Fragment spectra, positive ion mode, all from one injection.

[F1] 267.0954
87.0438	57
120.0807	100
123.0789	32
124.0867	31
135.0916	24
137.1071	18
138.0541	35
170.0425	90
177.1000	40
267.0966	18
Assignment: The ion is C10H16N2NaO5+. This ion alone may not settle the call. It comes off at 94 s.
Fragment ions: 87.0438 C4H7O2+; 120.0807 C8H10N+; 135.0916 C8H11N2+; 137.1071 C8H13N2+; 138.0541 C7H8NO2+; 170.0425 C5H9NNaO4+; 177.1000 C8H14N2NaO+; 267.0966 C10H16N2NaO5+ precursor

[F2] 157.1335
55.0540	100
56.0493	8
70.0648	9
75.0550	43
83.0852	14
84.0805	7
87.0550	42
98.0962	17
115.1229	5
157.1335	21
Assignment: Likely formula C8H16N2O ([M+H]+, ion C8H17N2O+). It comes off at 99 s.
Fragment ions: 55.0540 C4H7+; 56.0493 C3H6N+; 70.0648 C4H8N+; 75.0550 C2H7N2O+; 83.0852 C6H11+; 84.0805 C5H10N+; 87.0550 C3H7N2O+; 98.0962 C6H12N+; 115.1229 C6H15N2+; 157.1335 C8H17N2O+ precursor

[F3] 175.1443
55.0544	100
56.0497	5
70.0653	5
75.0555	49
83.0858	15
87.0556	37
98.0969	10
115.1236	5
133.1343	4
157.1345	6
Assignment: Likely formula C8H18N2O2 ([M+H]+, ion C8H19N2O2+). It comes off at 99 s.
Fragment ions: 55.0544 C4H7+; 56.0497 C3H6N+; 70.0653 C4H8N+; 75.0555 C2H7N2O+; 83.0858 C6H11+; 87.0556 C3H7N2O+; 98.0969 C6H12N+; 115.1236 C6H15N2+; 133.1343 C6H17N2O+

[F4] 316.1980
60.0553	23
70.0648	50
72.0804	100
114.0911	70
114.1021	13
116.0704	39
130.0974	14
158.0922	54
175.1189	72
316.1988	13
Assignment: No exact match. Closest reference: Arg-C5:0, CCCCC(=O)NC(CCCNC(=N)N)C(=O)O ([M+H]+ 259.1765), shifted by +57.0215 (+C2H3NO). So [M+H]+ of C13H25N5O4. The formula is firmer than the structure. It comes off at 102 s.
Fragment ions: 70.0648 C4H8N+; 72.0804 C4H10N+; 114.0911 C6H12NO+; 114.1021 C5H12N3+; 116.0704 C5H10NO2+; 130.0974 C5H12N3O+; 158.0922 C6H12N3O2+; 175.1189 C6H15N4O2+; 316.1988 C13H26N5O4+ precursor

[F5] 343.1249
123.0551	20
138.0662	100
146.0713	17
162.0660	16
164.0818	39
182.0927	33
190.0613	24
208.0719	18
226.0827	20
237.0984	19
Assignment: Likely formula C13H18N4O7 ([M+H]+, ion C13H19N4O7+). It comes off at 104 s.
Fragment ions: 123.0551 C6H7N2O+; 138.0662 C6H8N3O+; 146.0713 C8H8N3+; 162.0660 C8H8N3O+; 164.0818 C8H10N3O+; 182.0927 C8H12N3O2+; 190.0613 C9H8N3O2+; 208.0719 C9H10N3O3+; 226.0827 C9H12N3O4+; 237.0984 C10H13N4O3+

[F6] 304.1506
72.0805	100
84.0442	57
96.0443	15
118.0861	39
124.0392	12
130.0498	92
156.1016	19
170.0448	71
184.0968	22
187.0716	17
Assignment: Likely formula C12H21N3O6 ([M+H]+, ion C12H22N3O6+). Class: Carboxylic acids and derivatives. It comes off at 107 s.
Chance of each structure for C12H21N3O6 [M+H]+: CC(C)C(NC(=O)CCC(NC(=O)CN)C(=O)O)C(=O)O (in silico): 21%; Gly-Glu-Val, CC(C)C(NC(=O)C(CCC(=O)O)NC(=O)CN)C(=O)O: 7%; something else: 72%
Fragment ions: 72.0805 C4H10N+; 84.0442 C4H6NO+; 96.0443 C5H6NO+; 118.0861 C5H12NO2+; 124.0392 C6H6NO2+; 130.0498 C5H8NO3+; 156.1016 C8H14NO2+; 170.0448 C7H8NO4+; 184.0968 C9H14NO3+; 187.0716 C7H11N2O4+

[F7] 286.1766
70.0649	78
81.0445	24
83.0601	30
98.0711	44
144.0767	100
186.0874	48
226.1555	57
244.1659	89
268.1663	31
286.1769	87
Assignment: The ion is C13H24N3O4+. Class: Carboxylic acids and derivatives. It comes off at 109 s.
Fragment ions: 70.0649 C4H8N+; 81.0445 C4H5N2+; 83.0601 C4H7N2+; 98.0711 C4H8N3+; 144.0767 C5H10N3O2+; 186.0874 C7H12N3O3+; 226.1555 C11H20N3O2+; 244.1659 C11H22N3O3+; 268.1663 C13H22N3O3+; 286.1769 C13H24N3O4+ precursor

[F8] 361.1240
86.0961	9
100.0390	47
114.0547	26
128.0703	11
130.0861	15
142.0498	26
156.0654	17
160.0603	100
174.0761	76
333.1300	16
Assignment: C14H21N2O9+ fits the precursor and fragments; [M+H]+ of C14H20N2O9. Structure not assigned. It comes off at 111 s.
Fragment ions: 86.0961 C5H12N+; 100.0390 C4H6NO2+; 114.0547 C5H8NO2+; 128.0703 C6H10NO2+; 130.0861 C6H12NO2+; 142.0498 C6H8NO3+; 156.0654 C7H10NO3+; 160.0603 C6H10NO4+; 174.0761 C7H12NO4+; 333.1300 C13H21N2O8+

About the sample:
Sample origin: Amycolatopsis japonicum
MS platform: Orbitrap ID-X
Preparation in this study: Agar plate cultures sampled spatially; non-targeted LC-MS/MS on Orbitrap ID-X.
Setting: agar plate
Title: Spatial Metabolomics of Amycolatopsis japonicum and different soil strain interactions
Tags: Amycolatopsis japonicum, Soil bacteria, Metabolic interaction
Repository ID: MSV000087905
